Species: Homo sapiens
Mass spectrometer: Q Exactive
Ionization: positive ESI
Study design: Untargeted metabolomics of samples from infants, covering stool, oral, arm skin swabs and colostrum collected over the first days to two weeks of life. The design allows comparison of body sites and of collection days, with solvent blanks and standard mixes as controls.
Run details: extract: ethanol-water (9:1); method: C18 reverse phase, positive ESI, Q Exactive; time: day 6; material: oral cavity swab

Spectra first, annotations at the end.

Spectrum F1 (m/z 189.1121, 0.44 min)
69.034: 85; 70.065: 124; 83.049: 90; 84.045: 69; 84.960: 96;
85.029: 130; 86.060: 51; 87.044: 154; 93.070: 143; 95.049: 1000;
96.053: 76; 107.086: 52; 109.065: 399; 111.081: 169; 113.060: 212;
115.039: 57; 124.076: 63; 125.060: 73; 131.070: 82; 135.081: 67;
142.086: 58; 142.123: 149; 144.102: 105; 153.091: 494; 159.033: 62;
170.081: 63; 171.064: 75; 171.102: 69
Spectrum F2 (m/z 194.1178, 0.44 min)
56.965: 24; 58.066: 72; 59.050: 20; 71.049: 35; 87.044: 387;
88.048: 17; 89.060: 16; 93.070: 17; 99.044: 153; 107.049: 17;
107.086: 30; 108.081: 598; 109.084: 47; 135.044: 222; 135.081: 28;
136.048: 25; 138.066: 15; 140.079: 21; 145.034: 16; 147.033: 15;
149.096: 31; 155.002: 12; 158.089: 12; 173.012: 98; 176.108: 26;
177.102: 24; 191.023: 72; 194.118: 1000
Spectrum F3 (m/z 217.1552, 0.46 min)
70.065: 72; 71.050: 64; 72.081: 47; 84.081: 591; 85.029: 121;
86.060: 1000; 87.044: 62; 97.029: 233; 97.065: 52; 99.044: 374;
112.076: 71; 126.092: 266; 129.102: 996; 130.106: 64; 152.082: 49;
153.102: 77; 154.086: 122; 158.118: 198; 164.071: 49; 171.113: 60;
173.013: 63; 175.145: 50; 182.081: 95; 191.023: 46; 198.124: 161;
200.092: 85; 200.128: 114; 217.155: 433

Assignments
F1 (189.1121): Formula only (level 4): C9H16O4, [M+H]+.
Annotated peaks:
69.034 = C4H5O+
83.049 = C5H7O+
85.029 = C4H5O2+
87.044 = C4H7O2+
93.070 = C7H9+
95.049 = C6H7O+
107.086 = C8H11+
109.065 = C7H9O+
111.081 = C7H11O+
113.060 = C6H9O2+
115.039 = C5H7O3+
125.060 = C7H9O2+
131.070 = C6H11O3+
135.081 = C9H11O+
153.091 = C9H13O2+
171.102 = C9H15O3+
F2 (194.1178): The ion is C11H16NO2+.
Annotated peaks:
58.066 = C3H8N+
71.049 = C4H7O+
87.044 = C4H7O2+
99.044 = C5H7O2+
107.086 = C8H11+
108.081 = C7H10N+
135.044 = C8H7O2+
135.081 = C9H11O+
149.096 = C10H13O+
176.108 = C11H14NO+
194.118 = C11H16NO2+ precursor
F3 (217.1552): Likely formula C10H20N2O3 ([M+H]+, ion C10H21N2O3+). Class: Carboxylic acids and derivatives.
Annotated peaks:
70.065 = C4H8N+
71.050 = C4H7O+
72.081 = C4H10N+
84.081 = C5H10N+
85.029 = C4H5O2+
86.060 = C4H8NO+
87.044 = C4H7O2+
97.029 = C5H5O2+
97.065 = C6H9O+
99.044 = C5H7O2+
112.076 = C6H10NO+
126.092 = C7H12NO+
129.102 = C6H13N2O+
153.102 = C8H13N2O+
154.086 = C8H12NO2+
158.118 = C8H16NO2+
171.113 = C8H15N2O2+
175.145 = C8H19N2O2+
200.128 = C10H18NO3+
217.155 = C10H21N2O3+ precursor
